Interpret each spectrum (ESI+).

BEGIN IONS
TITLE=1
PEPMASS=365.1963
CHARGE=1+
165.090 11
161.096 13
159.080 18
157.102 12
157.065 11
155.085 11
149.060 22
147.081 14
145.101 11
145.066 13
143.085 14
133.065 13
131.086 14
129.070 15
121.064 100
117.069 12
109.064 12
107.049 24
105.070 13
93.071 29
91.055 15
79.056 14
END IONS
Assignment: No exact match. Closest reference: Hydrocortisone, CC12CCC(=O)C=C1CCC1C2C(O)CC2(C)C1CCC2(O)C(=O)CO ([M+H]+ 363.2166), shifted by +1.9793 (+O -CH2). So [M+H]+ of C20H28O6. Treat the relationship as a lead only. Retention time: 294 s.
Peaks: 91.055 = C7H7+ | 93.071 = C7H9+ | 105.070 = C8H9+ | 107.049 = C7H7O+ | 109.064 = C7H9O+ | 117.069 = C9H9+ | 121.064 = C8H9O+ | 129.070 = C10H9+ | 131.086 = C10H11+ | 133.065 = C9H9O+ | 143.085 = C11H11+ | 145.066 = C10H9O+ | 145.101 = C11H13+ | 147.081 = C10H11O+ | 149.060 = C9H9O2+ | 155.085 = C12H11+ | 157.065 = C11H9O+ | 157.102 = C12H13+ | 159.080 = C11H11O+ | 161.096 = C11H13O+

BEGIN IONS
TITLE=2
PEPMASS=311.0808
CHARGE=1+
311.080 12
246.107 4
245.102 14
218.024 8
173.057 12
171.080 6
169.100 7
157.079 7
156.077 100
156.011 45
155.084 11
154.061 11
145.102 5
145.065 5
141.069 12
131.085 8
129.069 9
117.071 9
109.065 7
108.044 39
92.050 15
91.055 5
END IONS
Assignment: Level 3: C12H14N4O4S | [M+H]+ | Sulfadimethoxine or isomer | c1(OC)cc(NS(=O)(=O)c2ccc(N)cc2)nc(OC)n1 Ambiguous: Sulfadoxine (COc1ncnc(NS(=O)(=O)c2ccc(N)cc2)c1OC) fits too. (Benzenoids / Benzene and substituted derivatives). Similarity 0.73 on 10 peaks. Retention time: 294 s.
Peaks: 92.050 = C6H6N+ | 108.044 = C6H6NO+ | 154.061 = C6H8N3O2+ | 156.011 = C6H6NO2S+ | 156.077 = C6H10N3O2+ | 245.102 = C12H13N4O2+ (loss of H2O2S) | 311.080 = precursor

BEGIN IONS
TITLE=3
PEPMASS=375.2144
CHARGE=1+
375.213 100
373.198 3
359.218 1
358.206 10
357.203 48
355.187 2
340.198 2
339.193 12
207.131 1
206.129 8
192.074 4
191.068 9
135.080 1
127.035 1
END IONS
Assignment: Composition C20H32NaO5+; not identified further. Class: Fatty Acyls. Retention time: 297 s.
Peaks: 191.068 = C9H12NaO3+ | 206.129 = C13H18O2+• | 357.203 = C20H30NaO4+ (loss of H2O) | 375.213 = precursor
Candidates for C20H32O5 [M+Na]+, with the chance of each: Levuglandin D2, CCCCCC(O)C=CC(C(C)=O)C(C=O)CC=CCCCC(=O)O: 0.07 | PGD2 (LMFA03010004), CCCCCC(O)C=CC1C(=O)CC(O)C1CC=CCCCC(=O)O: 0.06 | PGI2, CCCCCC(O)C=CC1C(O)CC2OC(=CCCCC(=O)O)CC21: 0.05 | something else: 0.82

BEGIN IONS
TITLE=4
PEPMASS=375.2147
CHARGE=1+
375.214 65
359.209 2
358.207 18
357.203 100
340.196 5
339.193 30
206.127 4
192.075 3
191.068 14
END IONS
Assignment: Composition C20H32NaO5+; not identified further. Class: Fatty Acyls. Retention time: 299 s.
Peaks: 191.068 = C9H12NaO3+ | 357.203 = C20H30NaO4+ (loss of H2O) | 375.214 = precursor
Candidates for C20H32O5 [M+Na]+, with the chance of each: Levuglandin D2, CCCCCC(O)C=CC(C(C)=O)C(C=O)CC=CCCCC(=O)O: 0.07 | PGD2 (LMFA03010004), CCCCCC(O)C=CC1C(=O)CC(O)C1CC=CCCCC(=O)O: 0.06 | PGI2, CCCCCC(O)C=CC1C(O)CC2OC(=CCCCC(=O)O)CC21: 0.05 | something else: 0.82

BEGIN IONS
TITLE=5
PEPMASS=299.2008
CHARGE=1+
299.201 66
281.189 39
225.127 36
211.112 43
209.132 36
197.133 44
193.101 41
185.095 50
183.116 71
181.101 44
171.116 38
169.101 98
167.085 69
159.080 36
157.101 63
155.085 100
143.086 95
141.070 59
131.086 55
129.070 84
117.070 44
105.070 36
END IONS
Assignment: Composition C20H27O2+; not identified further. Retention time: 299 s.
Peaks: 105.070 = C8H9+ | 117.070 = C9H9+ | 129.070 = C10H9+ | 131.086 = C10H11+ | 141.070 = C11H9+ | 143.086 = C11H11+ | 155.085 = C12H11+ | 157.101 = C12H13+ | 159.080 = C11H11O+ | 167.085 = C13H11+ | 169.101 = C13H13+ | 181.101 = C14H13+ | 183.116 = C14H15+ | 185.095 = C13H13O+ | 197.133 = C15H17+ | 209.132 = C16H17+ (loss of C4H10O2) | 211.112 = C15H15O+ (loss of C5H12O) | 225.127 = C16H17O+ (loss of C4H10O) | 281.189 = C20H25O+ (loss of H2O) | 299.201 = precursor

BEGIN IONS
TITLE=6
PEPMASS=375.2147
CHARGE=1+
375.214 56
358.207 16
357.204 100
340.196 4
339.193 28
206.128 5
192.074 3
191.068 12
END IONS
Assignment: Composition C20H32NaO5+; not identified further. Retention time: 300 s.
Peaks: 191.068 = C9H12NaO3+ | 357.204 = C20H30NaO4+ (loss of H2O) | 375.214 = precursor
Candidates for C20H32O5 [M+Na]+, with the chance of each: Levuglandin D2, CCCCCC(O)C=CC(C(C)=O)C(C=O)CC=CCCCC(=O)O: 0.07 | PGD2 (LMFA03010004), CCCCCC(O)C=CC1C(=O)CC(O)C1CC=CCCCC(=O)O: 0.06 | PGI2, CCCCCC(O)C=CC1C(O)CC2OC(=CCCCC(=O)O)CC21: 0.05 | something else: 0.82

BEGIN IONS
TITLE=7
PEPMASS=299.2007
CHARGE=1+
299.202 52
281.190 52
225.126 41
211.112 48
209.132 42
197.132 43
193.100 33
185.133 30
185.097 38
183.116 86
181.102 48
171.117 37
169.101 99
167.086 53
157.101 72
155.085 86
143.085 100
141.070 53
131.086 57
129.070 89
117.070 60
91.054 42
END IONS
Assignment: Composition C20H27O2+; not identified further. Retention time: 300 s.
Peaks: 91.054 = C7H7+ | 117.070 = C9H9+ | 129.070 = C10H9+ | 131.086 = C10H11+ | 141.070 = C11H9+ | 143.085 = C11H11+ | 155.085 = C12H11+ | 157.101 = C12H13+ | 167.086 = C13H11+ | 169.101 = C13H13+ | 171.117 = C13H15+ | 181.102 = C14H13+ | 183.116 = C14H15+ | 185.097 = C13H13O+ | 185.133 = C14H17+ | 197.132 = C15H17+ | 209.132 = C16H17+ (loss of C4H10O2) | 211.112 = C15H15O+ (loss of C5H12O) | 281.190 = C20H25O+ (loss of H2O) | 299.202 = precursor

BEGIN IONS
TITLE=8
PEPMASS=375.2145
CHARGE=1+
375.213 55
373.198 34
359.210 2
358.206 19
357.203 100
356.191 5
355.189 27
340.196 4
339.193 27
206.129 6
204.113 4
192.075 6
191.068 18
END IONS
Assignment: Composition C20H32NaO5+; not identified further. Retention time: 303 s.
Peaks: 191.068 = C9H12NaO3+ | 357.203 = C20H30NaO4+ (loss of H2O) | 375.213 = precursor
Candidates for C20H32O5 [M+Na]+, with the chance of each: Levuglandin D2, CCCCCC(O)C=CC(C(C)=O)C(C=O)CC=CCCCC(=O)O: 0.07 | PGD2 (LMFA03010004), CCCCCC(O)C=CC1C(=O)CC(O)C1CC=CCCCC(=O)O: 0.06 | PGI2, CCCCCC(O)C=CC1C(O)CC2OC(=CCCCC(=O)O)CC21: 0.05 | something else: 0.82

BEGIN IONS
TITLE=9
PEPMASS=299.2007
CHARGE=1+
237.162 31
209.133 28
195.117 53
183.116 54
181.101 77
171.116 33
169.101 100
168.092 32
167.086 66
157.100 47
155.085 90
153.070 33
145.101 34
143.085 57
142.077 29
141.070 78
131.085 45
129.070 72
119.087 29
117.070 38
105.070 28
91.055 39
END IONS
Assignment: Composition C20H27O2+; not identified further. Retention time: 303 s.
Peaks: 91.055 = C7H7+ | 105.070 = C8H9+ | 117.070 = C9H9+ | 129.070 = C10H9+ | 131.085 = C10H11+ | 141.070 = C11H9+ | 142.077 = C11H10+• | 143.085 = C11H11+ | 145.101 = C11H13+ | 153.070 = C12H9+ | 155.085 = C12H11+ | 157.100 = C12H13+ | 167.086 = C13H11+ | 169.101 = C13H13+ | 171.116 = C13H15+ | 181.101 = C14H13+ | 183.116 = C14H15+ | 195.117 = C15H15+ | 209.133 = C16H17+ (loss of C4H10O2)

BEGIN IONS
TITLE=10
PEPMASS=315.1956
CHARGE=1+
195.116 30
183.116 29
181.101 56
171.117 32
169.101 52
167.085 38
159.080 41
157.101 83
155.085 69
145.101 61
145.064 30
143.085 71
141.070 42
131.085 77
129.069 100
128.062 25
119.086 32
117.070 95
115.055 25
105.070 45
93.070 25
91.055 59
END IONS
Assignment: Composition C20H27O3+; not identified further. Retention time: 305 s.
Peaks: 91.055 = C7H7+ | 93.070 = C7H9+ | 105.070 = C8H9+ | 115.055 = C9H7+ | 117.070 = C9H9+ | 119.086 = C9H11+ | 128.062 = C10H8+• | 129.069 = C10H9+ | 131.085 = C10H11+ | 141.070 = C11H9+ | 143.085 = C11H11+ | 145.064 = C10H9O+ | 145.101 = C11H13+ | 155.085 = C12H11+ | 157.101 = C12H13+ | 159.080 = C11H11O+ | 167.085 = C13H11+ | 169.101 = C13H13+ | 171.117 = C13H15+ | 181.101 = C14H13+ | 183.116 = C14H15+ | 195.116 = C15H15+

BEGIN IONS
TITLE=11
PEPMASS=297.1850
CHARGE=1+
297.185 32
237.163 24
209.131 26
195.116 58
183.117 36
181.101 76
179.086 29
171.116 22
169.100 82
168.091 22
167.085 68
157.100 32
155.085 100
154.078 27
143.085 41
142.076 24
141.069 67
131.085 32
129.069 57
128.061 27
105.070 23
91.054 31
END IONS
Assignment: Composition C20H25O2+; not identified further. Retention time: 305 s.
Peaks: 91.054 = C7H7+ | 105.070 = C8H9+ | 128.061 = C10H8+• | 129.069 = C10H9+ | 131.085 = C10H11+ | 141.069 = C11H9+ | 143.085 = C11H11+ | 154.078 = C12H10+• | 155.085 = C12H11+ | 157.100 = C12H13+ | 167.085 = C13H11+ | 169.100 = C13H13+ | 179.086 = C14H11+ | 181.101 = C14H13+ | 183.117 = C14H15+ | 195.116 = C15H15+ | 237.163 = C18H21+ (loss of C2H4O2) | 297.185 = precursor

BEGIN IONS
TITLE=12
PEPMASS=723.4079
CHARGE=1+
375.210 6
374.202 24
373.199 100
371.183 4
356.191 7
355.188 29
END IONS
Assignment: Composition C40H60NaO10+; not identified further. Retention time: 305 s.
Peaks: 355.188 = C20H28NaO4+ | 373.199 = C20H30NaO5+

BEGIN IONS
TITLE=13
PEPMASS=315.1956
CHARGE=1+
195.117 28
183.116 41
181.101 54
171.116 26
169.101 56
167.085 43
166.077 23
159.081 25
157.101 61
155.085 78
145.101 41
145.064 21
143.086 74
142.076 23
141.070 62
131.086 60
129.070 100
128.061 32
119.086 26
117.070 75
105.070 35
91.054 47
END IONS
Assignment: Composition C20H27O3+; not identified further. Retention time: 308 s.
Peaks: 91.054 = C7H7+ | 105.070 = C8H9+ | 117.070 = C9H9+ | 119.086 = C9H11+ | 128.061 = C10H8+• | 129.070 = C10H9+ | 131.086 = C10H11+ | 141.070 = C11H9+ | 143.086 = C11H11+ | 145.064 = C10H9O+ | 145.101 = C11H13+ | 155.085 = C12H11+ | 157.101 = C12H13+ | 159.081 = C11H11O+ | 166.077 = C13H10+• | 167.085 = C13H11+ | 169.101 = C13H13+ | 171.116 = C13H15+ | 181.101 = C14H13+ | 183.116 = C14H15+ | 195.117 = C15H15+

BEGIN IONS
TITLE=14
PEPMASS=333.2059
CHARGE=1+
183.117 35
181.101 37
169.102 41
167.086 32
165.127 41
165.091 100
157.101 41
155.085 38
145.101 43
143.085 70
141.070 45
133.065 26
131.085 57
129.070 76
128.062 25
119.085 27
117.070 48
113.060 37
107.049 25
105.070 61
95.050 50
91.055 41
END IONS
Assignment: Likely formula C20H28O4 ([M+H]+, ion C20H29O4+). Retention time: 308 s.
Peaks: 91.055 = C7H7+ | 95.050 = C6H7O+ | 105.070 = C8H9+ | 107.049 = C7H7O+ | 113.060 = C6H9O2+ | 117.070 = C9H9+ | 119.085 = C9H11+ | 128.062 = C10H8+• | 129.070 = C10H9+ | 131.085 = C10H11+ | 133.065 = C9H9O+ | 141.070 = C11H9+ | 143.085 = C11H11+ | 145.101 = C11H13+ | 155.085 = C12H11+ | 157.101 = C12H13+ | 165.091 = C10H13O2+ | 165.127 = C11H17O+ | 167.086 = C13H11+ | 169.102 = C13H13+ | 181.101 = C14H13+ | 183.117 = C14H15+

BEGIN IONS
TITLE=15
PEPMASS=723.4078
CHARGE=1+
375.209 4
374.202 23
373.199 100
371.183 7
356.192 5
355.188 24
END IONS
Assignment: Composition C40H60NaO10+; not identified further. Retention time: 308 s.
Peaks: 355.188 = C20H28NaO4+ | 371.183 = C20H28NaO5+ | 373.199 = C20H30NaO5+

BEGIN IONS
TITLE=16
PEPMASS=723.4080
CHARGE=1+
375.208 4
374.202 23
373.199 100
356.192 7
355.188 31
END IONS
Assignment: Composition C40H60NaO10+; not identified further. Retention time: 310 s.
Peaks: 355.188 = C20H28NaO4+ | 373.199 = C20H30NaO5+

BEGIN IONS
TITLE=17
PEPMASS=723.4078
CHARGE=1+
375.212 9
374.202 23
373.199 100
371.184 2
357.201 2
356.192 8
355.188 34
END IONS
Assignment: Composition C40H60NaO10+; not identified further. Retention time: 311 s.
Peaks: 355.188 = C20H28NaO4+ | 373.199 = C20H30NaO5+ | 375.212 = C29H27+

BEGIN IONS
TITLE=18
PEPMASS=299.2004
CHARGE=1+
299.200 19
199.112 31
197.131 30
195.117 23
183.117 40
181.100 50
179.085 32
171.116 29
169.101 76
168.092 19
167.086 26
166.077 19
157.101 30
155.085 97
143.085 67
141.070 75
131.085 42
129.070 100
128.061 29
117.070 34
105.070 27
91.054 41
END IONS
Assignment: Composition C20H27O2+; not identified further. Retention time: 314 s.
Peaks: 91.054 = C7H7+ | 105.070 = C8H9+ | 117.070 = C9H9+ | 128.061 = C10H8+• | 129.070 = C10H9+ | 131.085 = C10H11+ | 141.070 = C11H9+ | 143.085 = C11H11+ | 155.085 = C12H11+ | 157.101 = C12H13+ | 166.077 = C13H10+• | 167.086 = C13H11+ | 169.101 = C13H13+ | 171.116 = C13H15+ | 181.100 = C14H13+ | 183.117 = C14H15+ | 195.117 = C15H15+ | 199.112 = C14H15O+ | 299.200 = precursor

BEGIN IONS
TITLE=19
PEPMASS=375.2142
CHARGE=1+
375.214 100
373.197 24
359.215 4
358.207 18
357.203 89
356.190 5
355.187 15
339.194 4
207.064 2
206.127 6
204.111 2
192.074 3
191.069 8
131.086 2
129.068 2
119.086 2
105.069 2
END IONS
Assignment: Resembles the [M+Na]+ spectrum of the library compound (CC(CCC(=O)O)C1CCC2(O)C3C(O)CC4CC(O)CCC4(C)C3CCC12C, m/z 431.2768); the precursor differs by -C4H8. Likely C20H32O5, observed as [M+Na]+. The link is tentative. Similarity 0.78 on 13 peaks. Retention time: 316 s.
Peaks: 105.069 = C8H9+ | 119.086 = C9H11+ | 131.086 = C10H11+ | 357.203 = C20H30NaO4+ (loss of H2O) | 375.214 = precursor

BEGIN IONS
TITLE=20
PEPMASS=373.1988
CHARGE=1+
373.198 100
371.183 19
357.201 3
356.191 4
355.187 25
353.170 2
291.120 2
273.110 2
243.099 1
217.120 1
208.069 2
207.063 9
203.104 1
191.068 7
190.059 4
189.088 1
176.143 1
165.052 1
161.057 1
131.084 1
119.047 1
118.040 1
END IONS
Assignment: Likely formula C20H30O5 ([M+Na]+, ion C20H30NaO5+). Retention time: 323 s.
Peaks: 119.047 = C6H8NaO+ | 161.057 = C8H10NaO2+ | 165.052 = C7H10NaO3+ | 189.088 = C10H14NaO2+ | 191.068 = C9H12NaO3+ | 203.104 = C11H16NaO2+ | 207.063 = C9H12NaO4+ | 217.120 = C12H18NaO2+ | 243.099 = C13H16NaO3+ | 273.110 = C14H18NaO4+ | 291.120 = C14H20NaO5+ (loss of C6H10) | 355.187 = C20H28NaO4+ (loss of H2O) | 373.198 = precursor

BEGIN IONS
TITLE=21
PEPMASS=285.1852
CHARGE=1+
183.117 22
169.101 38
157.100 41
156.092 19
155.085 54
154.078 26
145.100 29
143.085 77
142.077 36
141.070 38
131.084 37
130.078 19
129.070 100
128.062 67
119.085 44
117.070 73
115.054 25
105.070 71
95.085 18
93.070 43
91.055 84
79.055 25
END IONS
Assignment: Composition C19H25O2+; not identified further. Retention time: 323 s.
Peaks: 79.055 = C6H7+ | 91.055 = C7H7+ | 93.070 = C7H9+ | 95.085 = C7H11+ | 105.070 = C8H9+ | 115.054 = C9H7+ | 117.070 = C9H9+ | 119.085 = C9H11+ | 128.062 = C10H8+• | 129.070 = C10H9+ | 130.078 = C10H10+• | 141.070 = C11H9+ | 143.085 = C11H11+ | 154.078 = C12H10+• | 155.085 = C12H11+ | 157.100 = C12H13+ | 169.101 = C13H13+ | 183.117 = C14H15+

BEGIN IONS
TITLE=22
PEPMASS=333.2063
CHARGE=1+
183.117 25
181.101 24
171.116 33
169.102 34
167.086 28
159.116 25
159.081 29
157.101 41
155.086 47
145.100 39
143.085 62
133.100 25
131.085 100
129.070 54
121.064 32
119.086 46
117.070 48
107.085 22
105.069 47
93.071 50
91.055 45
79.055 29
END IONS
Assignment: Composition C20H29O4+; not identified further. Retention time: 324 s.
Peaks: 79.055 = C6H7+ | 91.055 = C7H7+ | 93.071 = C7H9+ | 105.069 = C8H9+ | 107.085 = C8H11+ | 117.070 = C9H9+ | 119.086 = C9H11+ | 121.064 = C8H9O+ | 129.070 = C10H9+ | 131.085 = C10H11+ | 143.085 = C11H11+ | 155.086 = C12H11+ | 157.101 = C12H13+ | 159.081 = C11H11O+ | 159.116 = C12H15+ | 167.086 = C13H11+ | 171.116 = C13H15+ | 181.101 = C14H13+ | 183.117 = C14H15+

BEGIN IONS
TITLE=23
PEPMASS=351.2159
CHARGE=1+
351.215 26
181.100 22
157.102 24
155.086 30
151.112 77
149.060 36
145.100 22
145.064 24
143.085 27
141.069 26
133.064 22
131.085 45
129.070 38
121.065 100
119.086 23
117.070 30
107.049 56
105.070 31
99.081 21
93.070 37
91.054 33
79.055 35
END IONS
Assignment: Composition C20H31O5+; not identified further. Retention time: 326 s.
Peaks: 79.055 = C6H7+ | 91.054 = C7H7+ | 93.070 = C7H9+ | 99.081 = C6H11O+ | 105.070 = C8H9+ | 107.049 = C7H7O+ | 117.070 = C9H9+ | 119.086 = C9H11+ | 121.065 = C8H9O+ | 129.070 = C10H9+ | 131.085 = C10H11+ | 133.064 = C9H9O+ | 141.069 = C11H9+ | 143.085 = C11H11+ | 145.064 = C10H9O+ | 145.100 = C11H13+ | 149.060 = C9H9O2+ | 151.112 = C10H15O+ | 155.086 = C12H11+ | 157.102 = C12H13+ | 351.215 = precursor

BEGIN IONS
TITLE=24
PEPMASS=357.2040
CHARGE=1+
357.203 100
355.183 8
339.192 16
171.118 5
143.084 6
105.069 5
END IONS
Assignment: Composition C20H30NaO4+; not identified further. Retention time: 328 s.
Peaks: 105.069 = C8H9+ | 339.192 = C20H28NaO3+ (loss of H2O) | 357.203 = precursor

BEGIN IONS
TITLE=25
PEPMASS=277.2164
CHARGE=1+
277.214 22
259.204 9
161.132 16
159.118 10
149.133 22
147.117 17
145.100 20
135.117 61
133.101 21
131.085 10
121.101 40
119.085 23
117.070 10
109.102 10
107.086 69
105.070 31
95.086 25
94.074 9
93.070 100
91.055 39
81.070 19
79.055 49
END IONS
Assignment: Composition C18H29O2+; not identified further. Retention time: 336 s.
Peaks: 79.055 = C6H7+ | 81.070 = C6H9+ | 91.055 = C7H7+ | 93.070 = C7H9+ | 95.086 = C7H11+ | 105.070 = C8H9+ | 107.086 = C8H11+ | 109.102 = C8H13+ | 117.070 = C9H9+ | 119.085 = C9H11+ | 121.101 = C9H13+ | 131.085 = C10H11+ | 133.101 = C10H13+ | 135.117 = C10H15+ | 147.117 = C11H15+ | 149.133 = C11H17+ | 159.118 = C12H15+ | 161.132 = C12H17+ | 277.214 = precursor

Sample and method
Source: Halymenia
Instrument: maXis
Preparation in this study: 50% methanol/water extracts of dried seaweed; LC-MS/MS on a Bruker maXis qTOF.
Extract: 50% methanol/water
Material: seaweed thallus
Dataset: Macroalgae samples from Kona, HI
Accession: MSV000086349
